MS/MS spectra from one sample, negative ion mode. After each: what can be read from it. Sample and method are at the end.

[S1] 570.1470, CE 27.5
strong (>30%): 61.988 125.025 [C6H5O3-] 169.014 [C7H5O5-] 507.151
medium (5-30%): 59.014 [C2H3O2-] 71.014 [C3H3O2-] 89.025 [C3H5O3-] 107.014 123.009 137.025 [C7H5O3-] 151.004 163.040 [C9H7O3-] 168.007 178.064 313.056 [C13H13O9-] 508.157
weak (<5%): 93.035 [C6H5O-] 101.025 111.009 [C5H3O3-] 140.012 164.048 349.204
Result: Formula only (level 4): ion C24H28NO15-; adduct uncertain.

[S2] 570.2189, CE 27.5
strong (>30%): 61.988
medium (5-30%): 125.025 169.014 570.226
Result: No confident match or formula.

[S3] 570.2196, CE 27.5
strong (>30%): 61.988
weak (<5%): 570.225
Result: Formula only (level 4): ion C26H36NO13-; adduct uncertain.

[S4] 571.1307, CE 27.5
strong (>30%): 108.022 [C6H4O2-•] 152.012 [C7H4O4-•] 285.062 [C12H13O8-]
medium (5-30%): 109.030 [C6H5O2-] 116.929 153.020 [C7H5O4-]
weak (<5%): 87.009 96.960 286.065 300.999
Result: The ion is C24H27O16-. Likely class: Organooxygen compounds.

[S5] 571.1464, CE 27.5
strong (>30%): 125.025 [C6H5O3-] 169.014 [C7H5O5-] 243.066 [C14H11O4-] 571.145 [C28H27O13- precursor]
medium (5-30%): 96.960 107.014 123.009 139.040 [C7H7O3-] 151.004 159.045 [C10H7O2-] 168.006 [C7H4O5-•] 183.030 [C8H7O5-] 201.056 [C12H9O3-] 241.051 [C14H9O4-] 257.082 [C15H13O4-] 313.057 [C13H13O9-] 327.072 [C14H15O9-]
weak (<5%): 59.014 [C2H3O2-] 137.025 [C7H5O3-] 139.004 140.012 242.056
Result: The ion is C28H27O13-. Likely class: Stilbenes.

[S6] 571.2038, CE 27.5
strong (>30%): 59.014 [C2H3O2-] 71.014 [C3H3O2-] 89.025 [C3H5O3-] 165.019 [C8H5O4-] 180.043 [C9H8O4-•] 195.066 [C10H11O4-] 225.077 [C11H13O5-] 523.183 [C25H31O12- (CH4O2 lost)]
medium (5-30%): 85.030 [C4H5O2-] 101.025 [C4H5O3-] 113.025 [C5H5O3-] 116.929 119.035 [C4H7O4-] 125.024 [C6H5O3-] 137.025 [C7H5O3-] 169.014 [C7H5O5-] 179.035 [C9H7O4-] 179.056 [C6H11O6-] 210.053 [C10H10O5-•] 301.000 361.130 [C19H21O7-] 571.211 [C26H35O14- precursor]
Result: C26H35O14-; most likely C26H36O14 as [M-H]-. No structure assigned.

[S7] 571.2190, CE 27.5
strong (>30%): 150.032 [C8H6O3-•] 165.056 [C9H9O3-] 195.066 [C10H11O4-] 345.135 [C19H21O6-]
medium (5-30%): 59.014 [C2H3O2-] 69.061 96.960 121.030 [C7H5O2-] 122.037 [C7H6O2-•] 123.009 125.025 [C6H5O3-] 137.025 [C7H5O3-] 138.033 149.025 [C8H5O3-] 180.043 193.050 [C10H9O4-] 327.087 [C18H15O6-] 330.111 357.135 [C20H21O6-] 375.145 [C20H23O7- (C10H12O4 lost)] 387.166 [C18H27O9- (C12H8O2 lost)] 571.212
Result: C30H35O11-; most likely C30H36O11 as [M-H]-. No structure assigned.

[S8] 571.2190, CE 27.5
strong (>30%): 150.032 [C8H6O3-•] 165.056 [C9H9O3-] 195.066 [C10H11O4-] 345.135 [C19H21O6-]
medium (5-30%): 59.014 [C2H3O2-] 69.061 96.960 121.030 [C7H5O2-] 122.037 [C7H6O2-•] 123.009 125.025 [C6H5O3-] 137.025 [C7H5O3-] 138.033 149.025 [C8H5O3-] 180.043 193.050 [C10H9O4-] 327.087 [C18H15O6-] 330.111 357.135 [C20H21O6-] 375.145 [C20H23O7- (C10H12O4 lost)] 387.166 [C18H27O9- (C12H8O2 lost)] 571.212
Result: C30H35O11-; most likely C30H36O11 as [M-H]-. No structure assigned.

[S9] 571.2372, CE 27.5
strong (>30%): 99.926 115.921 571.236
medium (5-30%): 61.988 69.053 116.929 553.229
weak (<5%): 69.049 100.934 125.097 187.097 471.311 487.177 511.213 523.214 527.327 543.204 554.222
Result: No confident match or formula.

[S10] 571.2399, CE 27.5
strong (>30%): 169.014 [C7H5O5-] 571.240 [C27H39O13- precursor]
medium (5-30%): 59.014 [C2H3O2-] 107.014 123.009 125.025 [C6H5O3-] 139.004 151.004
weak (<5%): 61.988 71.014 [C3H3O2-] 79.019 85.030 [C4H5O2-] 89.025 [C3H5O3-] 95.014 [C5H3O2-] 101.025 [C4H5O3-] 111.009 [C5H3O3-] 113.025 [C5H5O3-] 140.011 168.007 211.024 [C9H7O6-] 287.186 [C15H27O5-] 313.056 [C13H13O9-]
Result: The ion is C27H39O13-.

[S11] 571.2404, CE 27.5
strong (>30%): 571.239 [C27H39O13- precursor]
medium (5-30%): 59.014 [C2H3O2-] 123.009 125.025 [C6H5O3-] 151.004 168.007 [C7H4O5-•] 169.014 [C7H5O5-] 211.025 [C9H7O6-] 271.046 [C11H11O8-]
weak (<5%): 71.014 [C3H3O2-] 85.030 [C4H5O2-] 89.025 [C3H5O3-] 95.014 [C5H3O2-] 101.024 [C4H5O3-] 107.014 137.025 [C7H5O3-] 139.004 140.012 183.066 [C9H11O4-] 313.056 [C13H13O9-] 385.113 [C17H21O10- (C10H18O3 lost)] 553.230 [C27H37O12- (H2O lost)]
Result: C27H39O13-; most likely C27H40O13 as [M-H]-. No structure assigned.

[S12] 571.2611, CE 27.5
strong (>30%): 59.014 [C2H3O2-] 71.014 [C3H3O2-] 101.025 [C4H5O3-] 349.186 [C16H29O8-] 511.240 [C22H39O13- (C2H4O2 lost)]
medium (5-30%): 73.029 [C3H5O2-] 83.014 [C4H3O2-] 85.030 [C4H5O2-] 89.024 [C3H5O3-] 95.014 [C5H3O2-] 113.025 [C5H5O3-] 116.929 119.035 [C4H7O4-] 125.024 [C6H5O3-] 149.024 [C8H5O3-] 150.032 [C8H6O3-•] 161.046 [C6H9O5-] 165.056 [C9H9O3-] 179.056 [C6H11O6-] 195.067 [C10H11O4-] 512.244 523.183
Result: C24H43O15-; most likely C22H40O13 as [M+CH3COO]-. No structure assigned.

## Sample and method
Organism listed for the study: Callistemon rigidus
MS platform: Q Exactive
Title: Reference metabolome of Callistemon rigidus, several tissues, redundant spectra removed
